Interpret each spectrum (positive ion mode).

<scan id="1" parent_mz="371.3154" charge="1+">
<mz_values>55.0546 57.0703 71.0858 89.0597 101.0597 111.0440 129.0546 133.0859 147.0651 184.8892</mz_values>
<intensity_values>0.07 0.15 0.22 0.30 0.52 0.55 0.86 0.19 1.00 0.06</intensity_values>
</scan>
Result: Tentative: Di(2-ethylhexyl) adipate (C22H42O4, [M+H]+), CCCCC(CC)COC(=O)CCCCC(=O)OCC(CC)CCCC, or a close isomer. Compound class: Lipids and lipid-like molecules > Fatty Acyls. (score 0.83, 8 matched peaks). Elutes at 8.8 min.
Peak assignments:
  55.0546 C4H7+
  57.0703 C4H9+
  71.0858 C5H11+
  101.0597 C5H9O2+
  111.0440 C6H7O2+
  129.0546 C6H9O3+
  147.0651 C6H11O4+

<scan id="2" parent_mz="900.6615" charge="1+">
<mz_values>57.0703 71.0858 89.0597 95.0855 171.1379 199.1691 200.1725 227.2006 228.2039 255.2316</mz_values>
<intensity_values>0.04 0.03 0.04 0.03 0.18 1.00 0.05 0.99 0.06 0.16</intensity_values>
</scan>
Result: C46H94NO15+; most likely C46H90O15 as [M+NH4]+. No structure assigned. Elutes at 8.8 min.
Peak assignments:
  171.1379 C10H19O2+
  199.1691 C12H23O2+
  227.2006 C14H27O2+
  255.2316 C16H31O2+
Possible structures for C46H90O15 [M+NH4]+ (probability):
  CCCCCCCCCCCC(=O)OCCOCCOCCOCCOCCOCCOCCOCCOCCOCCOCCOCCOC(=O)CCCCCCCCC (0.48)
  CCCCCCCCCCCCCC(=O)OCCOCCOCCOCCOCCOCCOCCOCCOCCOCCOCCOCCOC(=O)CCCCCCC (in silico) (0.08)
  something else (0.44)

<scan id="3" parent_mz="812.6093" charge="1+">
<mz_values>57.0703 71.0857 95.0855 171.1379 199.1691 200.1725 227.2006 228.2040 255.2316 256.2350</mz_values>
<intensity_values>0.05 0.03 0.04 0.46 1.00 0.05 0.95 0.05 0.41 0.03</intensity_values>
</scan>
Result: C42H86NO13+; most likely C42H82O13 as [M+NH4]+. No structure assigned. Elutes at 8.9 min.
Peak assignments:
  57.0703 C4H9+
  171.1379 C10H19O2+
  199.1691 C12H23O2+
  227.2006 C14H27O2+
  255.2316 C16H31O2+
Possible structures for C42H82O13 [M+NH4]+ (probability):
  CCCCCCCCCCCC(=O)OCCOCCOCCOCCOCCOCCOCCOCCOCCOCCOC(=O)CCCCCCCCC (0.32)
  CCCCCCCCCCCCCC(=O)OCCOCCOCCOCCOCCOCCOCCOCCOCCOCCOC(=O)CCCCCCC (in silico) (0.09)
  something else (0.59)

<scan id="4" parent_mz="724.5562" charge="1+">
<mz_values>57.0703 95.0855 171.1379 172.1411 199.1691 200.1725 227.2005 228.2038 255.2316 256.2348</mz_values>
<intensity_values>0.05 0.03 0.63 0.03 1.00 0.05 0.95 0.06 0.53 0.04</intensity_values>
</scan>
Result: C38H78NO11+; most likely C38H74O11 as [M+NH4]+. No structure assigned. Class: Glycerolipids. Elutes at 9.0 min.
Peak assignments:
  57.0703 C4H9+
  171.1379 C10H19O2+
  199.1691 C12H23O2+
  227.2005 C14H27O2+
  255.2316 C16H31O2+
Possible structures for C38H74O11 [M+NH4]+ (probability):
  CCCCCCCCCCCC(=O)OCCOCCOCCOCCOCCOCCOCCOCCOC(=O)CCCCCCCCC (0.48)
  CCCCCCCCCCCCCC(=O)OCCOCCOCCOCCOCCOCCOCCOCCOC(=O)CCCCCCC (in silico) (0.06)
  something else (0.46)

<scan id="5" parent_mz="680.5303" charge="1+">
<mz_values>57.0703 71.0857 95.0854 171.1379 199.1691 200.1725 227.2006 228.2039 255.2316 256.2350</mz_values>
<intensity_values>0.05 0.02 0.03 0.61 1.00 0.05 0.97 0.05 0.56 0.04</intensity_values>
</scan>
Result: C36H74NO10+; most likely C36H70O10 as [M+NH4]+. No structure assigned. Class: Fatty Acyls. Elutes at 9.0 min.
Peak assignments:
  57.0703 C4H9+
  171.1379 C10H19O2+
  199.1691 C12H23O2+
  227.2006 C14H27O2+
  255.2316 C16H31O2+
Possible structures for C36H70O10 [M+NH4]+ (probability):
  CCCCCCCCCCCC(=O)OCCOCCOCCOCCOCCOCCOCCOC(=O)CCCCCCCCC (0.50)
  CCCCCCCCCCCCCC(=O)OCCOCCOCCOCCOCCOCCOCCOC(=O)CCCCCCC (in silico) (0.06)
  something else (0.44)

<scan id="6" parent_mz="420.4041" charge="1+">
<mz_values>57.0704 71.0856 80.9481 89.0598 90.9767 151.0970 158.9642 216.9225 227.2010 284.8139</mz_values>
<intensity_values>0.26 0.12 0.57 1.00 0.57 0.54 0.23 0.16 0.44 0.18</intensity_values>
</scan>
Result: C24H54NO4+; most likely C24H50O4 as [M+NH4]+. No structure assigned. Elutes at 9.1 min.
Peak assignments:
  57.0704 C4H9+
  71.0856 C5H11+
  151.0970 C6H15O4+
  227.2010 C14H27O2+
Possible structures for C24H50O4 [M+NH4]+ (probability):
  2-[2-(2-octadecoxyethoxy)ethoxy]ethanol, CCCCCCCCCCCCCCCCCCOCCOCCOCCO (0.46)
  something else (0.54)

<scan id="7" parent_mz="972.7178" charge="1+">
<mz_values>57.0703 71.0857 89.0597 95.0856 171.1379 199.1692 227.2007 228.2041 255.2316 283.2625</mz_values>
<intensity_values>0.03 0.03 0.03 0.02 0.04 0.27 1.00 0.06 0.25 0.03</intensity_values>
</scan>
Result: C50H102NO16+; most likely C50H98O16 as [M+NH4]+. No structure assigned. Elutes at 9.2 min.
Peak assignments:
  199.1692 C12H23O2+
  227.2007 C14H27O2+
  255.2316 C16H31O2+
Possible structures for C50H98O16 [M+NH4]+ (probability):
  CCCCCCCCCCCC(=O)OCCOCCOCCOCCOCCOCCOCCOCCOCCOCCOCCOCCOCCOC(=O)CCCCCCCCCCC (0.30)
  CCCCCCCCCCCCCC(=O)OCCOCCOCCOCCOCCOCCOCCOCCOCCOCCOCCOCCOCCOC(=O)CCCCCCCCC (in silico) (0.08)
  something else (0.62)

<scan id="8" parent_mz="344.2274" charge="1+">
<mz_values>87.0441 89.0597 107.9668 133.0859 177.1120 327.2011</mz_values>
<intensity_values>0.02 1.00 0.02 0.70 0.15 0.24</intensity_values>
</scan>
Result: [M+NH4]+ of C14H30O8: heptaethylene glycol, OCCOCCOCCOCCOCCOCCOCCO. Class: Organooxygen compounds. Elutes at 9.2 min.
Peak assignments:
  89.0597 C4H9O2+ from *CCOCCO
  177.1120 C8H17O4+ from *CCOCCOCCOCCO
  327.2011 C14H31O8+
Possible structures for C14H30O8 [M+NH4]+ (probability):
  heptaethylene glycol, OCCOCCOCCOCCOCCOCCOCCO (0.96)
  something else (0.04)

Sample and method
Organism or sample type: Homo sapiens
Instrument: Q Exactive
Study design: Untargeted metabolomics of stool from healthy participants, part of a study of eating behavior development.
Run details: extract: ethanol-water (9:1); method: C18 RP-UHPLC, Q Exactive, positive mode; material: stool; clinical group: healthy
Dataset: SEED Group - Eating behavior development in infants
Tags: Metabolomics
